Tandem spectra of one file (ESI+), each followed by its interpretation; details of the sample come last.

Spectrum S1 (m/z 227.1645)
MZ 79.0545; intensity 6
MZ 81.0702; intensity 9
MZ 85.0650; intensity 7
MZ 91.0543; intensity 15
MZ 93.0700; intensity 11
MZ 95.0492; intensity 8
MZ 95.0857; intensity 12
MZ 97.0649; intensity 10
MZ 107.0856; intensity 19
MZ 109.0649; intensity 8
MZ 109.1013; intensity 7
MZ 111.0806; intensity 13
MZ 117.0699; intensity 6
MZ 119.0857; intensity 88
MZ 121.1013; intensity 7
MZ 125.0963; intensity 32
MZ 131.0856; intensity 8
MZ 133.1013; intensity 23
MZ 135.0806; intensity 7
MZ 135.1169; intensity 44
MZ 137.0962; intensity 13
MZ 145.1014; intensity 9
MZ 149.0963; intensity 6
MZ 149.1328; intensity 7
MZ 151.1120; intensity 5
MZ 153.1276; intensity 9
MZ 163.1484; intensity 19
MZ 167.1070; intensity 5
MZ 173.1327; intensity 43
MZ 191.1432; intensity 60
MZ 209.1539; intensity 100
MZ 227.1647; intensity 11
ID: The ion is C13H23O3+. tR 8.4 min.
Peaks: 79.0545 = C6H7+ | 81.0702 = C6H9+ | 85.0650 = C5H9O+ | 91.0543 = C7H7+ | 93.0700 = C7H9+ | 95.0492 = C6H7O+ | 95.0857 = C7H11+ | 97.0649 = C6H9O+ | 107.0856 = C8H11+ | 109.0649 = C7H9O+ | 109.1013 = C8H13+ | 111.0806 = C7H11O+ | 117.0699 = C9H9+ | 119.0857 = C9H11+ | 121.1013 = C9H13+ | 125.0963 = C8H13O+ | 131.0856 = C10H11+ loss of C3H12O3 | 133.1013 = C10H13+ loss of C3H10O3 | 135.1169 = C10H15+ loss of C3H8O3 | 137.0962 = C9H13O+ loss of C4H10O2 | 145.1014 = C11H13+ loss of C2H10O3 | 149.0963 = C10H13O+ loss of C3H10O2 | 149.1328 = C11H17+ loss of C2H6O3 | 151.1120 = C10H15O+ loss of C3H8O2 | 153.1276 = C10H17O+ loss of C3H6O2 | 163.1484 = C12H19+ loss of CH2O2 + H2O | 167.1070 = C10H15O2+ loss of C3H8O | 173.1327 = C13H17+ loss of 3 H2O | 191.1432 = C13H19O+ loss of 2 H2O | 209.1539 = C13H21O2+ loss of H2O | 227.1647 = C13H23O3+ (precursor)

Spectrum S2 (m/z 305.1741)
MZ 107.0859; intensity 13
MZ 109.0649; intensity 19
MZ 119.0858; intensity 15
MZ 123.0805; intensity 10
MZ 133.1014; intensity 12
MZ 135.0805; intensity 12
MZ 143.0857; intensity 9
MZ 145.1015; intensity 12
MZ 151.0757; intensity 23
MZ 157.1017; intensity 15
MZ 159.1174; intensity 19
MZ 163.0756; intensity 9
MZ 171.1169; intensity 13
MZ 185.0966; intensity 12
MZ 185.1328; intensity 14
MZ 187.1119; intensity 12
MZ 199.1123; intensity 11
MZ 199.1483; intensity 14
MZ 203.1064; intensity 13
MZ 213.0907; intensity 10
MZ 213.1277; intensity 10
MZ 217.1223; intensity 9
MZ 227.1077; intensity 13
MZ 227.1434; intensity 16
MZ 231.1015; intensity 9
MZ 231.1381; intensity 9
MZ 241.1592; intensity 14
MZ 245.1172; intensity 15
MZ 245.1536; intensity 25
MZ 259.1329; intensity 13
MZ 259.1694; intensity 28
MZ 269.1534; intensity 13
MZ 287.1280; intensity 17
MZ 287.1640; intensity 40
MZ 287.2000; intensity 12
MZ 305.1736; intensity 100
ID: The ion is C18H25O4+. tR 8.4 min.
Peaks: 107.0859 = C8H11+ | 109.0649 = C7H9O+ | 119.0858 = C9H11+ | 123.0805 = C8H11O+ | 133.1014 = C10H13+ | 135.0805 = C9H11O+ | 143.0857 = C11H11+ | 145.1015 = C11H13+ | 151.0757 = C9H11O2+ | 157.1017 = C12H13+ | 159.1174 = C12H15+ | 163.0756 = C10H11O2+ | 171.1169 = C13H15+ | 185.0966 = C13H13O+ | 185.1328 = C14H17+ | 187.1119 = C13H15O+ | 199.1123 = C14H15O+ | 199.1483 = C15H19+ | 203.1064 = C13H15O2+ | 213.1277 = C15H17O+ loss of C3H8O3 | 217.1223 = C14H17O2+ loss of C4H8O2 | 227.1077 = C15H15O2+ loss of C3H10O2 | 227.1434 = C16H19O+ loss of C2H6O3 | 231.1015 = C14H15O3+ loss of C4H10O | 231.1381 = C15H19O2+ loss of C3H6O2 | 241.1592 = C17H21O+ loss of CH2O2 + H2O | 245.1172 = C15H17O3+ loss of C3H8O | 245.1536 = C16H21O2+ loss of C2H4O2 | 259.1329 = C16H19O3+ loss of C2H6O | 259.1694 = C17H23O2+ loss of CH2O2 | 269.1534 = C18H21O2+ loss of 2 H2O | 287.1640 = C18H23O3+ loss of H2O | 305.1736 = C18H25O4+ (precursor)

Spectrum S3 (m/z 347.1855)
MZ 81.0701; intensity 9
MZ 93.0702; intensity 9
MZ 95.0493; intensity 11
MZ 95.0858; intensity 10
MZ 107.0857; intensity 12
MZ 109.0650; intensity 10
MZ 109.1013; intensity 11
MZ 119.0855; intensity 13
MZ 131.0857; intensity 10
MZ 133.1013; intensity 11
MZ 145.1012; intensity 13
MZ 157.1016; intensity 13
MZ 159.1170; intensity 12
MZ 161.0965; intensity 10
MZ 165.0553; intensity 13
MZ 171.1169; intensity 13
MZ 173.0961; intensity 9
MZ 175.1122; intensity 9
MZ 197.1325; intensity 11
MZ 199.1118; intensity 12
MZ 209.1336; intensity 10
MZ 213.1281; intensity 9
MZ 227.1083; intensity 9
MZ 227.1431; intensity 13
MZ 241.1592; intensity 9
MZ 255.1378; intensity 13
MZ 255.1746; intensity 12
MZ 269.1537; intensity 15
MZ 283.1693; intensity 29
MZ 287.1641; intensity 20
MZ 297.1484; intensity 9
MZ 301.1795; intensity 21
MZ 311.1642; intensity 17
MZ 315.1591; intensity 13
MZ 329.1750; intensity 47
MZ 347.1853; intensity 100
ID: The ion is C20H27O5+. tR 8.4 min.
Peaks: 81.0701 = C6H9+ | 93.0702 = C7H9+ | 95.0493 = C6H7O+ | 95.0858 = C7H11+ | 107.0857 = C8H11+ | 109.0650 = C7H9O+ | 109.1013 = C8H13+ | 119.0855 = C9H11+ | 131.0857 = C10H11+ | 133.1013 = C10H13+ | 145.1012 = C11H13+ | 157.1016 = C12H13+ | 159.1170 = C12H15+ | 161.0965 = C11H13O+ | 165.0553 = C9H9O3+ | 171.1169 = C13H15+ | 173.0961 = C12H13O+ | 175.1122 = C12H15O+ | 197.1325 = C15H17+ | 199.1118 = C14H15O+ | 209.1336 = C16H17+ | 213.1281 = C15H17O+ | 227.1431 = C16H19O+ | 241.1592 = C17H21O+ | 255.1378 = C17H19O2+ loss of C3H8O3 | 255.1746 = C18H23O+ loss of C2H4O4 | 269.1537 = C18H21O2+ loss of C2H6O3 | 283.1693 = C19H23O2+ loss of CH2O2 + H2O | 287.1641 = C18H23O3+ loss of C2H4O2 | 297.1484 = C19H21O3+ loss of CH6O2 | 301.1795 = C19H25O3+ loss of CH2O2 | 311.1642 = C20H23O3+ loss of 2 H2O | 315.1591 = C19H23O4+ loss of CH4O | 329.1750 = C20H25O4+ loss of H2O | 347.1853 = C20H27O5+ (precursor)

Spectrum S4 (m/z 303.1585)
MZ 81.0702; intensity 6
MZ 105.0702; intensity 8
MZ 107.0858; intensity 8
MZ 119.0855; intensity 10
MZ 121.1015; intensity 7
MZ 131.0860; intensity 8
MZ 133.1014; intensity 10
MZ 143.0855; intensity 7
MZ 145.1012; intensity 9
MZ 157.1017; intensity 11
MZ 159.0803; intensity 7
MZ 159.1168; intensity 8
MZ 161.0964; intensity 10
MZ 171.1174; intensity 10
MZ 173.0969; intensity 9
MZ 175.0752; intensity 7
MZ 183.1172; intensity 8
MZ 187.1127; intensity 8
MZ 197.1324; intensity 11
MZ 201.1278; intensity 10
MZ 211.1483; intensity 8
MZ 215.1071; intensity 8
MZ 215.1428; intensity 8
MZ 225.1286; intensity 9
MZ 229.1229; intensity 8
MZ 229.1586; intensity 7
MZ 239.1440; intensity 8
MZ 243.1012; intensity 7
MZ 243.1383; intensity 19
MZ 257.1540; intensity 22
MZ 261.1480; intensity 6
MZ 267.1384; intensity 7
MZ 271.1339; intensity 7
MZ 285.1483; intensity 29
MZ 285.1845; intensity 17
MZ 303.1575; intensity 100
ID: No confident match or formula. tR 8.4 min.

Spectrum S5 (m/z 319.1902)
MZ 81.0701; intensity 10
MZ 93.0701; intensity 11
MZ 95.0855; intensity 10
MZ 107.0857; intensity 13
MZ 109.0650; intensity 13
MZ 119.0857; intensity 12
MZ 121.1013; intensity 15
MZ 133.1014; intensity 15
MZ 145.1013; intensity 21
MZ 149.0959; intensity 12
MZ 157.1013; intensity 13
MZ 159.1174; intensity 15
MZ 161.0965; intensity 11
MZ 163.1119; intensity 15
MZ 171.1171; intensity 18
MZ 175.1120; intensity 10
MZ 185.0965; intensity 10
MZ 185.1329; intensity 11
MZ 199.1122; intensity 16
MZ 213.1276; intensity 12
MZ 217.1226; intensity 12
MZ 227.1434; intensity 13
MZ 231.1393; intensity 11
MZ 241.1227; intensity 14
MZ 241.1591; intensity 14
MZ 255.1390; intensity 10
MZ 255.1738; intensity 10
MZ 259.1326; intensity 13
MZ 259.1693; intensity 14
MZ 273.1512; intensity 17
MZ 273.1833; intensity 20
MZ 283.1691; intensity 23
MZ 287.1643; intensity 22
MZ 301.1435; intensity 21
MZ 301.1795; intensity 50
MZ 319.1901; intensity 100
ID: The ion is C19H27O4+. tR 8.4 min.
Peaks: 81.0701 = C6H9+ | 93.0701 = C7H9+ | 95.0855 = C7H11+ | 107.0857 = C8H11+ | 109.0650 = C7H9O+ | 119.0857 = C9H11+ | 121.1013 = C9H13+ | 133.1014 = C10H13+ | 145.1013 = C11H13+ | 149.0959 = C10H13O+ | 157.1013 = C12H13+ | 159.1174 = C12H15+ | 161.0965 = C11H13O+ | 163.1119 = C11H15O+ | 171.1171 = C13H15+ | 175.1120 = C12H15O+ | 185.0965 = C13H13O+ | 185.1329 = C14H17+ | 199.1122 = C14H15O+ | 213.1276 = C15H17O+ | 217.1226 = C14H17O2+ | 227.1434 = C16H19O+ loss of C3H8O3 | 231.1393 = C15H19O2+ loss of C4H8O2 | 241.1227 = C16H17O2+ loss of C3H10O2 | 241.1591 = C17H21O+ loss of C2H6O3 | 255.1390 = C17H19O2+ loss of C2H8O2 | 255.1738 = C18H23O+ loss of CH2O2 + H2O | 259.1326 = C16H19O3+ loss of C3H8O | 259.1693 = C17H23O2+ loss of C2H4O2 | 283.1691 = C19H23O2+ loss of 2 H2O | 287.1643 = C18H23O3+ loss of CH4O | 301.1795 = C19H25O3+ loss of H2O | 319.1901 = C19H27O4+ (precursor)

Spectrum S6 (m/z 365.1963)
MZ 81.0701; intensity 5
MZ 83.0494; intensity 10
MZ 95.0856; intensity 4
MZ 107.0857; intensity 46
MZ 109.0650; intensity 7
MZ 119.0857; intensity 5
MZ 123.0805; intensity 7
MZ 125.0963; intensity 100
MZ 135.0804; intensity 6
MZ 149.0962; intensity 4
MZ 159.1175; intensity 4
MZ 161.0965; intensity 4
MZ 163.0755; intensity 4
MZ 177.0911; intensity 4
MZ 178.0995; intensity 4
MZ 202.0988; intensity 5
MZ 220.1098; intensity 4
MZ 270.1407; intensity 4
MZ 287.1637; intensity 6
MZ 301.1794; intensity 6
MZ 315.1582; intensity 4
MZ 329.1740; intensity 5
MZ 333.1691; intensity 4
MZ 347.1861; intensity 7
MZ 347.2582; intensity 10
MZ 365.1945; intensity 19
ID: C20H29O6+; most likely C20H28O6 as [M+H]+. No structure assigned. tR 8.4 min.
Peaks: 81.0701 = C6H9+ | 83.0494 = C5H7O+ | 95.0856 = C7H11+ | 107.0857 = C8H11+ | 109.0650 = C7H9O+ | 119.0857 = C9H11+ | 123.0805 = C8H11O+ | 125.0963 = C8H13O+ | 135.0804 = C9H11O+ | 149.0962 = C10H13O+ | 159.1175 = C12H15+ | 161.0965 = C11H13O+ | 163.0755 = C10H11O2+ | 177.0911 = C11H13O2+ | 287.1637 = C18H23O3+ loss of C2H6O3 | 301.1794 = C19H25O3+ loss of CH2O2 + H2O | 329.1740 = C20H25O4+ loss of 2 H2O | 333.1691 = C19H25O5+ loss of CH4O | 347.1861 = C20H27O5+ loss of H2O | 365.1945 = C20H29O6+ (precursor)

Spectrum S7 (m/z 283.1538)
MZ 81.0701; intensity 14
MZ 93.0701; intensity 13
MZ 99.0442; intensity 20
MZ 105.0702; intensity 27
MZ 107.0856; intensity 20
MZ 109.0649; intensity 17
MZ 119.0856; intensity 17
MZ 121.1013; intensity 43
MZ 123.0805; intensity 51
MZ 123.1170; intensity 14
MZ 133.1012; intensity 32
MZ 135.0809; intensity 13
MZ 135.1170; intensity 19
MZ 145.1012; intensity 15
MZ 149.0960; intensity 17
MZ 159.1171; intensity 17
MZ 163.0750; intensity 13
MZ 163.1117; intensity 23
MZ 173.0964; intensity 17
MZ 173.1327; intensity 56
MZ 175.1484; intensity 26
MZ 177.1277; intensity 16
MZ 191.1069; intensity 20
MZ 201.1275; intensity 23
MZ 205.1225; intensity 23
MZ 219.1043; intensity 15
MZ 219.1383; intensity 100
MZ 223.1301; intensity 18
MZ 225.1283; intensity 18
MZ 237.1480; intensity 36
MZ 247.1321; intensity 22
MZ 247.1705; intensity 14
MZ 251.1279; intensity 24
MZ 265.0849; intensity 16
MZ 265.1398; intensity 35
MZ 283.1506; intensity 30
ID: The ion is C15H23O5+. tR 8.4 min.
Peaks: 81.0701 = C6H9+ | 93.0701 = C7H9+ | 99.0442 = C5H7O2+ | 105.0702 = C8H9+ | 107.0856 = C8H11+ | 109.0649 = C7H9O+ | 119.0856 = C9H11+ | 121.1013 = C9H13+ | 123.0805 = C8H11O+ | 123.1170 = C9H15+ | 133.1012 = C10H13+ | 135.0809 = C9H11O+ | 135.1170 = C10H15+ | 145.1012 = C11H13+ | 149.0960 = C10H13O+ | 159.1171 = C12H15+ | 163.0750 = C10H11O2+ | 163.1117 = C11H15O+ | 173.0964 = C12H13O+ | 173.1327 = C13H17+ | 175.1484 = C13H19+ | 177.1277 = C12H17O+ | 191.1069 = C12H15O2+ loss of C3H8O3 | 201.1275 = C14H17O+ loss of CH6O4 | 205.1225 = C13H17O2+ loss of C2H6O3 | 219.1383 = C14H19O2+ loss of CH2O2 + H2O | 237.1480 = C14H21O3+ loss of CH2O2 | 251.1279 = C14H19O4+ loss of CH4O

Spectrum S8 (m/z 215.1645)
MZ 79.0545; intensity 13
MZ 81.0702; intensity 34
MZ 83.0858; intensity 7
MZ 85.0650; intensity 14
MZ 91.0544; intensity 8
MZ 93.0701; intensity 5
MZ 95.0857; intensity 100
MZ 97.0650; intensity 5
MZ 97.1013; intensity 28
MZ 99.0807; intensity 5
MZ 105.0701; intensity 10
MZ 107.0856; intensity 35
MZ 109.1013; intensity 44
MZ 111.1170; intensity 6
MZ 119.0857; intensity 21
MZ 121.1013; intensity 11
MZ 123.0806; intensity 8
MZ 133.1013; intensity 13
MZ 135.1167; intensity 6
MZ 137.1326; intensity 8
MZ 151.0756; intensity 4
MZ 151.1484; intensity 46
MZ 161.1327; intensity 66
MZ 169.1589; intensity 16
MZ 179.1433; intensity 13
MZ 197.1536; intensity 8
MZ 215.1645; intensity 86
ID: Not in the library, but it fragments like 3-Hydroxydecanoic acid (CCCCCCCC(O)CC(=O)O) offset by +26.0157 = +C2H2. 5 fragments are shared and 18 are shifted. Formula C12H22O3, [M+H]+. Reads as C2H2 more (two carbons and a double bond). The scaffold is a hypothesis. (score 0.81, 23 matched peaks). tR 8.4 min.
Peaks: 79.0545 = C6H7+ | 81.0702 = C6H9+ | 83.0858 = C6H11+ | 85.0650 = C5H9O+ | 91.0544 = C7H7+ | 93.0701 = C7H9+ | 95.0857 = C7H11+ | 97.0650 = C6H9O+ | 97.1013 = C7H13+ | 99.0807 = C6H11O+ | 105.0701 = C8H9+ | 107.0856 = C8H11+ | 109.1013 = C8H13+ | 111.1170 = C8H15+ | 119.0857 = C9H11+ loss of C3H12O3 | 121.1013 = C9H13+ loss of C3H10O3 | 133.1013 = C10H13+ loss of C2H10O3 | 135.1167 = C10H15+ loss of C2H8O3 | 137.1326 = C10H17+ loss of C2H6O3 | 161.1327 = C12H17+ loss of 3 H2O | 179.1433 = C12H19O+ loss of 2 H2O | 215.1645 = C12H23O3+ (precursor)

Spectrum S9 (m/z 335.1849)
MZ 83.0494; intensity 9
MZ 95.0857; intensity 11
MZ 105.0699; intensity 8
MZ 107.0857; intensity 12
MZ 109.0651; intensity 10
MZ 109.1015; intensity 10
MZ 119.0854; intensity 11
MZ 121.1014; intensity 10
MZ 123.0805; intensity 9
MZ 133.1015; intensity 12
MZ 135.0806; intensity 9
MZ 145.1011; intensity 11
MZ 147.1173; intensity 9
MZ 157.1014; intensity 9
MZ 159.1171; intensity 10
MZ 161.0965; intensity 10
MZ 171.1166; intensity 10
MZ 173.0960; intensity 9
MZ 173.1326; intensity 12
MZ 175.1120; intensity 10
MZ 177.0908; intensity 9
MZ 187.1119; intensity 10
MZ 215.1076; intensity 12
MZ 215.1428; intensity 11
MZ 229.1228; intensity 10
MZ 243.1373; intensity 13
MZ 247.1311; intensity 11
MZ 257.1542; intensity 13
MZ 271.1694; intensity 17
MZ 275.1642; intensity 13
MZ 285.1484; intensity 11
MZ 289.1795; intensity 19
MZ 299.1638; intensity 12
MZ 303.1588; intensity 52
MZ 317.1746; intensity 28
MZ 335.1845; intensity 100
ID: The ion is C19H27O5+. tR 8.4 min.
Peaks: 83.0494 = C5H7O+ | 95.0857 = C7H11+ | 105.0699 = C8H9+ | 107.0857 = C8H11+ | 109.0651 = C7H9O+ | 109.1015 = C8H13+ | 119.0854 = C9H11+ | 121.1014 = C9H13+ | 123.0805 = C8H11O+ | 133.1015 = C10H13+ | 135.0806 = C9H11O+ | 145.1011 = C11H13+ | 147.1173 = C11H15+ | 157.1014 = C12H13+ | 159.1171 = C12H15+ | 161.0965 = C11H13O+ | 171.1166 = C13H15+ | 173.0960 = C12H13O+ | 173.1326 = C13H17+ | 175.1120 = C12H15O+ | 177.0908 = C11H13O2+ | 187.1119 = C13H15O+ | 215.1076 = C14H15O2+ | 215.1428 = C15H19O+ | 229.1228 = C15H17O2+ | 243.1373 = C16H19O2+ loss of C3H8O3 | 257.1542 = C17H21O2+ loss of C2H6O3 | 271.1694 = C18H23O2+ loss of CH2O2 + H2O | 275.1642 = C17H23O3+ loss of C2H4O2 | 285.1484 = C18H21O3+ loss of CH6O2 | 289.1795 = C18H25O3+ loss of CH2O2 | 299.1638 = C19H23O3+ loss of 2 H2O | 303.1588 = C18H23O4+ loss of CH4O | 317.1746 = C19H25O4+ loss of H2O | 335.1845 = C19H27O5+ (precursor)

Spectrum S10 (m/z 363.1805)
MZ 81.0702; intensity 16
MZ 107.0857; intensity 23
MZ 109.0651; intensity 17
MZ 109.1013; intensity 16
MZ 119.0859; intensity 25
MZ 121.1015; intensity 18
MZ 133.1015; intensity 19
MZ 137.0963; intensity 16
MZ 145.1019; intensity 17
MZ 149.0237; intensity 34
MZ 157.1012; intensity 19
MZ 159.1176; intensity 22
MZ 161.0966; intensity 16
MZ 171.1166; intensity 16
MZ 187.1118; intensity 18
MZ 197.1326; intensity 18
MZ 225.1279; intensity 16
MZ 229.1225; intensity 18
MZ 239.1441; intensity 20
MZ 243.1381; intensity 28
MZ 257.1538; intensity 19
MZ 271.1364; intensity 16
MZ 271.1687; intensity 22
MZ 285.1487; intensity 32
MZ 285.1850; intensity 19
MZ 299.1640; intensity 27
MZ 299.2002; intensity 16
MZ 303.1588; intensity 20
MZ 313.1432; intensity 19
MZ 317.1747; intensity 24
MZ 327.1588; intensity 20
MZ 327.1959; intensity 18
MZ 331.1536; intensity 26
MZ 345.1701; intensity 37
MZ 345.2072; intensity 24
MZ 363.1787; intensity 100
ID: C20H27O6+; most likely C20H26O6 as [M+H]+. No structure assigned. tR 8.4 min.
Peaks: 81.0702 = C6H9+ | 107.0857 = C8H11+ | 109.0651 = C7H9O+ | 109.1013 = C8H13+ | 119.0859 = C9H11+ | 121.1015 = C9H13+ | 133.1015 = C10H13+ | 137.0963 = C9H13O+ | 145.1019 = C11H13+ | 149.0237 = C8H5O3+ | 157.1012 = C12H13+ | 159.1176 = C12H15+ | 161.0966 = C11H13O+ | 171.1166 = C13H15+ | 187.1118 = C13H15O+ | 197.1326 = C15H17+ | 225.1279 = C16H17O+ | 229.1225 = C15H17O2+ | 239.1441 = C17H19O+ | 243.1381 = C16H19O2+ | 257.1538 = C17H21O2+ | 271.1687 = C18H23O2+ loss of C2H4O4 | 285.1487 = C18H21O3+ loss of C2H6O3 | 285.1850 = C19H25O2+ loss of CH2O4 | 299.1640 = C19H23O3+ loss of CH2O2 + H2O | 303.1588 = C18H23O4+ loss of C2H4O2 | 313.1432 = C19H21O4+ loss of CH6O2 | 317.1747 = C19H25O4+ loss of CH2O2 | 327.1588 = C20H23O4+ loss of 2 H2O | 331.1536 = C19H23O5+ loss of CH4O | 345.1701 = C20H25O5+ loss of H2O | 363.1787 = C20H27O6+ (precursor)

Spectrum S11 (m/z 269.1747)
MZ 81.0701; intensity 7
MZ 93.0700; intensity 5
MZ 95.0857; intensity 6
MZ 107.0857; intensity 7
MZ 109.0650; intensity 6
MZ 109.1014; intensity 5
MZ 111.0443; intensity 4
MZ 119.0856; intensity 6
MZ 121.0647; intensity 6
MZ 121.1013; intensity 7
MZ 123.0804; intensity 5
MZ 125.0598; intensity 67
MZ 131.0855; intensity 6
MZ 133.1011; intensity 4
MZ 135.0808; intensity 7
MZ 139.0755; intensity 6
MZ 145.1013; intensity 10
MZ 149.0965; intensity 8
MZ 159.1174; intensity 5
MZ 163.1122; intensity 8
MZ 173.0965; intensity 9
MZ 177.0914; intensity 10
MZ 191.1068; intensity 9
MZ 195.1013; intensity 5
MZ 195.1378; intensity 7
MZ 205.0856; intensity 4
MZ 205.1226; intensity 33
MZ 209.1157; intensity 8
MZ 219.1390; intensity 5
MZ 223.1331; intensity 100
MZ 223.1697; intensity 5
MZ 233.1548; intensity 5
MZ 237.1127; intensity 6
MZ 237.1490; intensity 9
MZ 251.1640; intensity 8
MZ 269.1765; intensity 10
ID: C15H25O4+; most likely C15H24O4 as [M+H]+. No structure assigned. tR 8.5 min.
Peaks: 81.0701 = C6H9+ | 93.0700 = C7H9+ | 95.0857 = C7H11+ | 107.0857 = C8H11+ | 109.0650 = C7H9O+ | 109.1014 = C8H13+ | 111.0443 = C6H7O2+ | 119.0856 = C9H11+ | 121.0647 = C8H9O+ | 121.1013 = C9H13+ | 123.0804 = C8H11O+ | 125.0598 = C7H9O2+ | 131.0855 = C10H11+ | 133.1011 = C10H13+ | 135.0808 = C9H11O+ | 139.0755 = C8H11O2+ | 145.1013 = C11H13+ | 149.0965 = C10H13O+ | 159.1174 = C12H15+ | 163.1122 = C11H15O+ | 173.0965 = C12H13O+ loss of C3H12O3 | 191.1068 = C12H15O2+ loss of C3H10O2 | 195.1013 = C11H15O3+ loss of C4H10O | 195.1378 = C12H19O2+ loss of C3H6O2 | 205.1226 = C13H17O2+ loss of C2H8O2 | 219.1390 = C14H19O2+ loss of CH6O2 | 223.1331 = C13H19O3+ loss of C2H6O | 223.1697 = C14H23O2+ loss of CH2O2 | 233.1548 = C15H21O2+ loss of 2 H2O | 237.1490 = C14H21O3+ loss of CH4O | 251.1640 = C15H23O3+ loss of H2O | 269.1765 = C15H25O4+ (precursor)

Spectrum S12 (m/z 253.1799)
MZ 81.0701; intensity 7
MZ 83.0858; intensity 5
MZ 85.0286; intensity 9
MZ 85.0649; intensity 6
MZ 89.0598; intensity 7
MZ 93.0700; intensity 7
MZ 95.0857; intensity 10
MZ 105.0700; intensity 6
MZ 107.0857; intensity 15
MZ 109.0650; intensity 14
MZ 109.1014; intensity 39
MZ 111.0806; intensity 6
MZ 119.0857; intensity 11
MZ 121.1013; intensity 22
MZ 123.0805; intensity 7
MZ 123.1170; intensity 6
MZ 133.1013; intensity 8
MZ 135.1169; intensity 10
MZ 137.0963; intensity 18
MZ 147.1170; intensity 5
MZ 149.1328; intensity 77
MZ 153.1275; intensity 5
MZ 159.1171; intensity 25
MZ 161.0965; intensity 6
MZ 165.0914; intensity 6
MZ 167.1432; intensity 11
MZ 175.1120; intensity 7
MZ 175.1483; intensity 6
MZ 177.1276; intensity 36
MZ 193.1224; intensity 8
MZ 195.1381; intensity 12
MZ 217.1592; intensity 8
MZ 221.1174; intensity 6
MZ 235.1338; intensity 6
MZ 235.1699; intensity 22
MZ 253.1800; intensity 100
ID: C15H25O3+; most likely C15H24O3 as [M+H]+. No structure assigned. tR 8.5 min.
Peaks: 81.0701 = C6H9+ | 83.0858 = C6H11+ | 85.0286 = C4H5O2+ | 85.0649 = C5H9O+ | 93.0700 = C7H9+ | 95.0857 = C7H11+ | 105.0700 = C8H9+ | 107.0857 = C8H11+ | 109.0650 = C7H9O+ | 109.1014 = C8H13+ | 111.0806 = C7H11O+ | 119.0857 = C9H11+ | 121.1013 = C9H13+ | 123.0805 = C8H11O+ | 123.1170 = C9H15+ | 133.1013 = C10H13+ | 135.1169 = C10H15+ | 137.0963 = C9H13O+ | 147.1170 = C11H15+ | 149.1328 = C11H17+ | 153.1275 = C10H17O+ | 159.1171 = C12H15+ loss of C3H10O3 | 165.0914 = C10H13O2+ loss of C5H12O | 167.1432 = C11H19O+ loss of C4H6O2 | 175.1120 = C12H15O+ loss of C3H10O2 | 175.1483 = C13H19+ loss of C2H6O3 | 177.1276 = C12H17O+ loss of C3H8O2 | 193.1224 = C12H17O2+ loss of C3H8O | 195.1381 = C12H19O2+ loss of C3H6O | 217.1592 = C15H21O+ loss of 2 H2O | 235.1699 = C15H23O2+ loss of H2O | 253.1800 = C15H25O3+ (precursor)

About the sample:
Source given for the study: environmental samples
Acquired on: Q-Exactive
Preparation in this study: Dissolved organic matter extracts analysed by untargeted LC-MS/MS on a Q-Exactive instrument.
Sample metadata: method: Q-Exactive LC-MS/MS; material: seawater dissolved organic matter extract
Study: DOM Scripps Pier - 02162016
